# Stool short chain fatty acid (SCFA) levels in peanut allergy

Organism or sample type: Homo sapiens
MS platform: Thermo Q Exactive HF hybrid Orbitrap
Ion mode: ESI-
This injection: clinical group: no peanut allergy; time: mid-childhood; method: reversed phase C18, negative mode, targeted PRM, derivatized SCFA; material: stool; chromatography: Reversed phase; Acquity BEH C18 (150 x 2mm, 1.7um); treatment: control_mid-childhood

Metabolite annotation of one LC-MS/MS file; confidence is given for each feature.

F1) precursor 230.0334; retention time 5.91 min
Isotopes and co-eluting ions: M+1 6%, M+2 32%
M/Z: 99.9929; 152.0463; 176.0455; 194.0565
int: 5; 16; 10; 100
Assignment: Ion C8H9ClN3O3-, likely [M-H]- of C8H10ClN3O3; structure open.
Fragment ions: m/z 152.0463 C6H6N3O2- (loss of C2H3ClO); m/z 176.0455 C8H6N3O2- (loss of H3ClO); m/z 194.0565 C8H8N3O3- (loss of HCl)

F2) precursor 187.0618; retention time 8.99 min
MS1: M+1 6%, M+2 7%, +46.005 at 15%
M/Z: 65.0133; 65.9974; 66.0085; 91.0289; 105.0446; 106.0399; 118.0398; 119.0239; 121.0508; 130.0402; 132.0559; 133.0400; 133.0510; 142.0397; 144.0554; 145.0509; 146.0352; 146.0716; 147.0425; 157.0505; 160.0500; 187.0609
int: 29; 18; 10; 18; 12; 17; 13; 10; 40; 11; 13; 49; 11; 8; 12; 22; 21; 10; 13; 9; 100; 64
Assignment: The ion is C9H7N4O-. Possibly formed in the source.
Fragment ions: m/z 65.9974 C3NO-; m/z 91.0289 C5H3N2- (loss of C4H4N2O); m/z 105.0446 C6H5N2- (loss of C3H2N2O); m/z 106.0399 C5H4N3- (loss of C4H3NO); m/z 118.0398 C6H4N3- (loss of C3H3NO); m/z 130.0402 C7H4N3- (loss of C2H3NO); m/z 133.0400 C7H5N2O- (loss of C2H2N2); m/z 133.0510 C6H5N4- (loss of C3H2O); m/z 144.0554 C8H6N3- (loss of HNCO); m/z 145.0509 C7H5N4- (loss of C2H2O); m/z 146.0352 C7H4N3O- (loss of C2H3N); m/z 147.0425 C7H5N3O-•; m/z 157.0505 C8H5N4- (loss of CH2O); m/z 160.0500 C8H6N3O- (loss of HCN); m/z 187.0609 precursor

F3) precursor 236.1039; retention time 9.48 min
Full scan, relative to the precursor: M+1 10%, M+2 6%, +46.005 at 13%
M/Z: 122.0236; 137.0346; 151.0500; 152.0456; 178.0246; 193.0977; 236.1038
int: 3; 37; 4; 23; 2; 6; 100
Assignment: Ion C11H14N3O3-, likely [M-H]- of C11H15N3O3; structure open.
Fragment ions: m/z 122.0236 C6H4NO2-; m/z 137.0346 C6H5N2O2- (loss of C5H9NO); m/z 151.0500 C7H7N2O2- (loss of C4H7NO); m/z 152.0456 C6H6N3O2- (loss of C5H8O); m/z 178.0246 C7H4N3O3- (loss of C4H10); m/z 193.0977 C10H13N2O2- (loss of HNCO); m/z 236.1038 precursor
Ranked candidates for C11H15N3O3 [M-H]-: N'-(4-nitrophenyl)pentanehydrazide, CCCCC(=O)NNc1ccc([N+](=O)[O-])cc1: 0.25; CC(C)CC(=O)NNc1ccc([N+](=O)[O-])cc1 (in silico): 0.04; none of these: 0.71

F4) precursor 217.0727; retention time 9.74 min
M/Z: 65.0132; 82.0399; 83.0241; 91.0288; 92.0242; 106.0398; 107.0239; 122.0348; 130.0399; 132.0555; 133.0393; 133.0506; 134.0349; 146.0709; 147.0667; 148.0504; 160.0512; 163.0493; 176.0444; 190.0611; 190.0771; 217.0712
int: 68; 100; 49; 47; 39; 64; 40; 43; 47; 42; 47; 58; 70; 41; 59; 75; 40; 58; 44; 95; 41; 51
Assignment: The ion is C10H9N4O2-.
Fragment ions: m/z 82.0399 C3H4N3-; m/z 83.0241 C3H3N2O-; m/z 92.0242 C4H2N3-; m/z 106.0398 C5H4N3-; m/z 107.0239 C5H3N2O-; m/z 122.0348 C5H4N3O- (loss of C5H5NO); m/z 130.0399 C7H4N3- (loss of C3H5NO2); m/z 133.0393 C7H5N2O- (loss of C3H4N2O); m/z 133.0506 C6H5N4- (loss of C4H4O2); m/z 134.0349 C6H4N3O- (loss of C4H5NO); m/z 146.0709 C8H8N3- (loss of C2HNO2); m/z 147.0667 C7H7N4- (loss of C3H2O2); m/z 148.0504 C7H6N3O- (loss of C3H3NO); m/z 160.0512 C8H6N3O- (loss of C2H3NO); m/z 190.0611 C9H8N3O2- (loss of HCN); m/z 217.0712 precursor

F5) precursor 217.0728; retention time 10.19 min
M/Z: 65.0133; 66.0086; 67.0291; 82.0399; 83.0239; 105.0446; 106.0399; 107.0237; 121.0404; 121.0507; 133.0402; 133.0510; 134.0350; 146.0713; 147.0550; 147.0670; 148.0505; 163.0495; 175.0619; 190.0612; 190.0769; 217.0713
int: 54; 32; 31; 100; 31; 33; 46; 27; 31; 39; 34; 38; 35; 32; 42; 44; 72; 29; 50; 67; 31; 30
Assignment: The ion is C10H9N4O2-.
Fragment ions: m/z 65.0133 C3HN2-; m/z 67.0291 C3H3N2-; m/z 82.0399 C3H4N3-; m/z 83.0239 C3H3N2O-; m/z 105.0446 C6H5N2-; m/z 106.0399 C5H4N3-; m/z 107.0237 C5H3N2O-; m/z 133.0402 C7H5N2O- (loss of C3H4N2O); m/z 133.0510 C6H5N4- (loss of C4H4O2); m/z 134.0350 C6H4N3O- (loss of C4H5NO); m/z 146.0713 C8H8N3- (loss of C2HNO2); m/z 147.0550 C8H7N2O- (loss of C2H2N2O); m/z 147.0670 C7H7N4- (loss of C3H2O2); m/z 148.0505 C7H6N3O- (loss of C3H3NO); m/z 175.0619 C8H7N4O- (loss of C2H2O); m/z 190.0612 C9H8N3O2- (loss of HCN); m/z 217.0713 precursor
